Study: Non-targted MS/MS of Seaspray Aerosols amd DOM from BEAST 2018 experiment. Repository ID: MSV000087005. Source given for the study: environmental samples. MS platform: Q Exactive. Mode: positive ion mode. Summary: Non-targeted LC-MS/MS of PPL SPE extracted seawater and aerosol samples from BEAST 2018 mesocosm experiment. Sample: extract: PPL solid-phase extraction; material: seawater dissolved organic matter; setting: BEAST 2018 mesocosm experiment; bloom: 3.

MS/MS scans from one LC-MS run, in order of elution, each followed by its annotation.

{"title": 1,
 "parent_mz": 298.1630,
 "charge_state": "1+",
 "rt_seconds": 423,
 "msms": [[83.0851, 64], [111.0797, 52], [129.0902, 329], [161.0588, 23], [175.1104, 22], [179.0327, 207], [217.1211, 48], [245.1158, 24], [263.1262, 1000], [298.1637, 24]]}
Peaks explained: 263.1262 C15H19O4+, 129.0902 C7H13O2+. Composition C15H24NO5+; not identified further. (p = 1.00)

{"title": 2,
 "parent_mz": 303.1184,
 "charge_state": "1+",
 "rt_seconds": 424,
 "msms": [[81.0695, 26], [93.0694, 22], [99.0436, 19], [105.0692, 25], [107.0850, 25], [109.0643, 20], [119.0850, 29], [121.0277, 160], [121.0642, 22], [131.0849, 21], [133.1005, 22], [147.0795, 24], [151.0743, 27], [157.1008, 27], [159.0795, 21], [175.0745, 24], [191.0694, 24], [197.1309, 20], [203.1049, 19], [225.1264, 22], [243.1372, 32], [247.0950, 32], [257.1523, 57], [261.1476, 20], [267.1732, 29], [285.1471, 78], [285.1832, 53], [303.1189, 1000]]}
Fragment formulas: 247.0950 C14H15O4+, 157.1008 C12H13+, 151.0743 C9H11O2+, 121.0277 C7H5O2+, 119.0850 C9H11+, 81.0695 C6H9+. C15H20NaO5+; most likely C15H20O5 as [M+Na]+. No structure assigned. (p = 0.93)

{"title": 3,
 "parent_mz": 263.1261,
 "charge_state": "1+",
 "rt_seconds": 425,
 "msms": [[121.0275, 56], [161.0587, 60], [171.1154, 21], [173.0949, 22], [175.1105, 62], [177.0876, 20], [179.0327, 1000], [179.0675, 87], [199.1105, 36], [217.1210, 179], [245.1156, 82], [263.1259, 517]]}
Assigned ions: 245.1156 C15H17O3+, 217.1210 C14H17O2+, 179.0327 C9H7O4+. Composition C15H19O4+; not identified further. (p = 1.00)

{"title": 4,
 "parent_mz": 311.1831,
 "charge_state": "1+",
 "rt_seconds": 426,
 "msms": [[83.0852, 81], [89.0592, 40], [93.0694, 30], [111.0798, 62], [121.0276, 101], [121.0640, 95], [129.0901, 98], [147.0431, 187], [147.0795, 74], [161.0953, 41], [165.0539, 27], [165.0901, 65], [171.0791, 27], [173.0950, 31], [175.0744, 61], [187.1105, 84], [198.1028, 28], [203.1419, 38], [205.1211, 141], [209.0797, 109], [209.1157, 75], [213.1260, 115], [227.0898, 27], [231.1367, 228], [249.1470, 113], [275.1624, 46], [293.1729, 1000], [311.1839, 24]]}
Composition C17H27O5+; not identified further. (p = 1.00)

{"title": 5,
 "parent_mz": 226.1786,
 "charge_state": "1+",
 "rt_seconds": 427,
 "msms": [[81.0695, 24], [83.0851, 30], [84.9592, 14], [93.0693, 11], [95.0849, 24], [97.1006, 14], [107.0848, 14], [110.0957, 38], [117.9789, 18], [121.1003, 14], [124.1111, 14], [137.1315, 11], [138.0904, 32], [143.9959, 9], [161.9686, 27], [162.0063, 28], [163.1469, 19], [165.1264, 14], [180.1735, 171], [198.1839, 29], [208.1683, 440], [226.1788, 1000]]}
Fragments: 208.1683 C13H22NO+, 180.1735 C12H22N+, 110.0957 C7H12N+. Composition C13H24NO2+; not identified further. (p = 0.99)

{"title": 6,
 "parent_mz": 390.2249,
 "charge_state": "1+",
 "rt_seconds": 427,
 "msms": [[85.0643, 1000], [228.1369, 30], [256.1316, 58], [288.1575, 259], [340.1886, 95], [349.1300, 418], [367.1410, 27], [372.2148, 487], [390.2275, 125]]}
Composition C22H32NO5+; not identified further. (p = 1.00)

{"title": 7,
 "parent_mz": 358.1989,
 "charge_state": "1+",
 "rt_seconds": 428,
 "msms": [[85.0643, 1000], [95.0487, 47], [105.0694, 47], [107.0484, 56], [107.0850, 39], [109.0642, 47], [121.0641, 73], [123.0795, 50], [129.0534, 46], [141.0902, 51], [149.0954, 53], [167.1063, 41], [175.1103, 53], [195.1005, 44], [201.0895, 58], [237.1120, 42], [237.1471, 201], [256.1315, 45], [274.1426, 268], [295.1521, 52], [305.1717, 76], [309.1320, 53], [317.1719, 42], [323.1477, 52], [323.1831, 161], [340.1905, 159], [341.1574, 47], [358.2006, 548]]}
Assigned ions: 274.1426 C16H20NO3+, 237.1471 C14H21O3+, 201.0895 C13H13O2+, 121.0641 C8H9O+, 107.0484 C7H7O+, 85.0643 C5H9O+. Best ion formula, uncertain: C21H28NO4+. (p = 0.84)

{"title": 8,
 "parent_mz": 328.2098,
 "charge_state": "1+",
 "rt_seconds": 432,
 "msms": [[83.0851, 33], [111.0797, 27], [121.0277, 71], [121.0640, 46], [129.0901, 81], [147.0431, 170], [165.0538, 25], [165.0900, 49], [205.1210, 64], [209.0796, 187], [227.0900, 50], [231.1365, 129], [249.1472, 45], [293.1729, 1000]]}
Fragment formulas: 293.1729 C17H25O4+, 231.1365 C15H19O2+, 147.0431 C9H7O2+, 129.0901 C7H13O2+. C17H30NO5+; most likely C17H26O5 as [M+NH4]+. No structure assigned. Class: Organooxygen compounds. (p = 0.97)

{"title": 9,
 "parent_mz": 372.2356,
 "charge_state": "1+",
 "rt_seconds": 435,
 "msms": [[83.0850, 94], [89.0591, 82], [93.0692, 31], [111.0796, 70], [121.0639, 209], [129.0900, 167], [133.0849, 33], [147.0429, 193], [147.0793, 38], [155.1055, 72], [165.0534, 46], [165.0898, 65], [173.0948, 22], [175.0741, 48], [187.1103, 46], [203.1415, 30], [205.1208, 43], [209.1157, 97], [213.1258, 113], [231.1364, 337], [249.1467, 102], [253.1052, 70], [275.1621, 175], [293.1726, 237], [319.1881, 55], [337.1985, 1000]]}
Assigned ions: 337.1985 C19H29O5+, 293.1726 C17H25O4+, 121.0639 C8H9O+. C19H34NO6+; most likely C19H30O6 as [M+NH4]+. No structure assigned. Class: Organooxygen compounds. (p = 0.95)

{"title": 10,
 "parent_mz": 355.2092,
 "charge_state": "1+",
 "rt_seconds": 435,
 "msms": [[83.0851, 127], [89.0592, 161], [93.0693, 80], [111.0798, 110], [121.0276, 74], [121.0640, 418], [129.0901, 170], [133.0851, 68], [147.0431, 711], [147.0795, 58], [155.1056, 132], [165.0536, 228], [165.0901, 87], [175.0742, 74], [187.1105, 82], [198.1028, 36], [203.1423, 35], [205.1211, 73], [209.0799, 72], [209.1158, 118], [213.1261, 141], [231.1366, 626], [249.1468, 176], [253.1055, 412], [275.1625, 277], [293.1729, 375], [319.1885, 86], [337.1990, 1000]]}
Composition C19H31O6+; not identified further. (p = 0.98)

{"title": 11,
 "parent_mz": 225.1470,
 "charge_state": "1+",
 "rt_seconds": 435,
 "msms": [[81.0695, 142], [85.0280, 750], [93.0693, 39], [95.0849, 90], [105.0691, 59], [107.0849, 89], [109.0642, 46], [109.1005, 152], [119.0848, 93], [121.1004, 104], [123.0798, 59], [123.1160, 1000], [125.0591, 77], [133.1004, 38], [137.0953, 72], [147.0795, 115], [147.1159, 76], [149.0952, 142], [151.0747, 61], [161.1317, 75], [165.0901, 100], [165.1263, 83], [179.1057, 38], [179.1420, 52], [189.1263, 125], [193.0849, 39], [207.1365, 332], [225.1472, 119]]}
Composition C13H21O3+; not identified further. (p = 1.00)

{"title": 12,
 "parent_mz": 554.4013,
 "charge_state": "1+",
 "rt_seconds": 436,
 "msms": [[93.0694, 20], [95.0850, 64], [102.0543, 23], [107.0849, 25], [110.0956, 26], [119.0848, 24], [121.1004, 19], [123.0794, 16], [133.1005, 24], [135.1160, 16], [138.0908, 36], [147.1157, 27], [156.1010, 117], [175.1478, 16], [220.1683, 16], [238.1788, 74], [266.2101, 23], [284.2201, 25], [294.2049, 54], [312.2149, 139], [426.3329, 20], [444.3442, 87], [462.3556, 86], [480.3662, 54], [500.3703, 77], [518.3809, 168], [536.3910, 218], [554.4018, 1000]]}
Fragments: 536.3910 C31H54NO6+, 518.3809 C31H52NO5+, 312.2149 C17H30NO4+, 156.1010 C8H14NO2+. Composition C31H56NO7+; not identified further. (p = 0.91)

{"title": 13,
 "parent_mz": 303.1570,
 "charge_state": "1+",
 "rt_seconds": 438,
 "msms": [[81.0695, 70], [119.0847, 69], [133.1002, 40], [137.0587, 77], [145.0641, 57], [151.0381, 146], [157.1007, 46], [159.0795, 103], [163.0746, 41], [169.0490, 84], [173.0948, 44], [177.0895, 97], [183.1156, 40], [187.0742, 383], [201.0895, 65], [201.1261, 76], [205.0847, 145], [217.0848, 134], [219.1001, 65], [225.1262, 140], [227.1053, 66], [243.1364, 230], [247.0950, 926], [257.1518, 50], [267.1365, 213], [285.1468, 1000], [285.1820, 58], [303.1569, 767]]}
Fragment formulas: 285.1468 C18H21O3+, 247.0950 C14H15O4+, 187.0742 C12H11O2+. Composition C18H23O4+; not identified further. (p = 1.00)

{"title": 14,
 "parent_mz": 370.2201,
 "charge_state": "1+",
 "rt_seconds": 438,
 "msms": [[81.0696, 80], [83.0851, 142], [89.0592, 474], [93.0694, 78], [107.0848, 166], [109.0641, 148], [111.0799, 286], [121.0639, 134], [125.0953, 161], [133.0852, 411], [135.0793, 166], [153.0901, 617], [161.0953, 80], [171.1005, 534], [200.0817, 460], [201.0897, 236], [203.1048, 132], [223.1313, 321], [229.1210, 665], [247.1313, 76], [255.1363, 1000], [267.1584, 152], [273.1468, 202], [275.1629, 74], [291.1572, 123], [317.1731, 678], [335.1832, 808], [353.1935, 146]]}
Fragments: 335.1832 C19H27O5+, 255.1363 C17H19O2+. C19H32NO6+; most likely C19H28O6 as [M+NH4]+. No structure assigned. (p = 0.95)

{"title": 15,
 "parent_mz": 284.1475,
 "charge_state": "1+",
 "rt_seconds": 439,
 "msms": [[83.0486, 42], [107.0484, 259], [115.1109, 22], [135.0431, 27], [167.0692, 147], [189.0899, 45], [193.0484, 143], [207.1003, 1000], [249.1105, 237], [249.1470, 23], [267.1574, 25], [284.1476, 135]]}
Main product ions: 249.1105 C14H17O4+, 207.1003 C12H15O3+, 107.0484 C7H7O+. C14H22NO5+; most likely C14H18O5 as [M+NH4]+. No structure assigned. (p = 0.98)

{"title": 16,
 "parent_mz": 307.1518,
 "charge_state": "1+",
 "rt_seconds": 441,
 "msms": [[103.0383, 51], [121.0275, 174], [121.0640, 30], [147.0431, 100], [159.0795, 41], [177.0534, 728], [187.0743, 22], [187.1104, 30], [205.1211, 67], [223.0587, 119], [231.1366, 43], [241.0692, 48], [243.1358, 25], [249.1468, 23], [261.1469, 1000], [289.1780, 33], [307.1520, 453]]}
Assigned ions: 261.1469 C16H21O3+, 223.0587 C11H11O5+, 177.0534 C10H9O3+, 121.0275 C7H5O2+. Composition C17H23O5+; not identified further. (p = 0.99)

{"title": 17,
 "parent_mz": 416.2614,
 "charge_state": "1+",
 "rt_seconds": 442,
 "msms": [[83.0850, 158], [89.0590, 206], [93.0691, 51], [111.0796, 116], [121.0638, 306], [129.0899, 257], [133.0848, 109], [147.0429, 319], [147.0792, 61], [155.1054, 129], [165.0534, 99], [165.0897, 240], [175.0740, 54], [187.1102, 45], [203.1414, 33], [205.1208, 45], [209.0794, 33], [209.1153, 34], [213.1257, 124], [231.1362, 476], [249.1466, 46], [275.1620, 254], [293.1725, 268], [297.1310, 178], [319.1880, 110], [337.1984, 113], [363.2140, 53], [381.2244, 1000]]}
Main product ions: 381.2244 C21H33O6+, 165.0897 C10H13O2+, 147.0429 C9H7O2+, 129.0899 C7H13O2+, 121.0638 C8H9O+, 89.0590 C4H9O2+. C21H38NO7+; most likely C21H34O7 as [M+NH4]+. No structure assigned. Class: Organooxygen compounds. (p = 0.97)

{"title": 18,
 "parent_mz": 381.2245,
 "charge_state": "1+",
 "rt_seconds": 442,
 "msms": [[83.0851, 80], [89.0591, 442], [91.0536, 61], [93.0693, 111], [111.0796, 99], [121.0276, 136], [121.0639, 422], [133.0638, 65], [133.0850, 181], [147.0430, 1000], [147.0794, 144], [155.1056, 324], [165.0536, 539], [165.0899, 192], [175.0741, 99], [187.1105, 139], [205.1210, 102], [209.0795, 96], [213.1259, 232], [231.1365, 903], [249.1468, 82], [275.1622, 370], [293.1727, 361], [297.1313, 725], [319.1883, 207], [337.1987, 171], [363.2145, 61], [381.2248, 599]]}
Fragment formulas: 297.1313 C15H21O6+, 275.1622 C17H23O3+, 231.1365 C15H19O2+, 165.0536 C9H9O3+, 147.0430 C9H7O2+, 121.0639 C8H9O+. Composition C21H33O6+; not identified further. (p = 0.97)

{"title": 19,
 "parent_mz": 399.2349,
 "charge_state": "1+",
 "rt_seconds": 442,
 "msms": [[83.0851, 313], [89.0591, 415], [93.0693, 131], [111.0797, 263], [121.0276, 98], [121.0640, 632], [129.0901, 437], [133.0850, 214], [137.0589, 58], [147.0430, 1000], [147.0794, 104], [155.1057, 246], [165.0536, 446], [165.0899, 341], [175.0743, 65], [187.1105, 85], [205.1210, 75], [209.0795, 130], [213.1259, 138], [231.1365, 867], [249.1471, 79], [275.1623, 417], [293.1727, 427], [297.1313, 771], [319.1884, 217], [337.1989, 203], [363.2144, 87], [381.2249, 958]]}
Fragment formulas: 381.2249 C21H33O6+, 297.1313 C15H21O6+, 165.0536 C9H9O3+, 147.0430 C9H7O2+, 129.0901 C7H13O2+, 121.0640 C8H9O+. Composition C21H35O7+; not identified further. Class: Organooxygen compounds. (p = 0.99)

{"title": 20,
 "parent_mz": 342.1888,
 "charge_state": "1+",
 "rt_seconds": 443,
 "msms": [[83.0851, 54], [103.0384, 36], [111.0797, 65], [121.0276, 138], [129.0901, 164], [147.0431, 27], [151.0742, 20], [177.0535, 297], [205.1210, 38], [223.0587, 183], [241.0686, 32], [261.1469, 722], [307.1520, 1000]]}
Main product ions: 307.1520 C17H23O5+, 261.1469 C16H21O3+, 177.0535 C10H9O3+, 129.0901 C7H13O2+. Composition C17H28NO6+; not identified further. (p = 1.00)
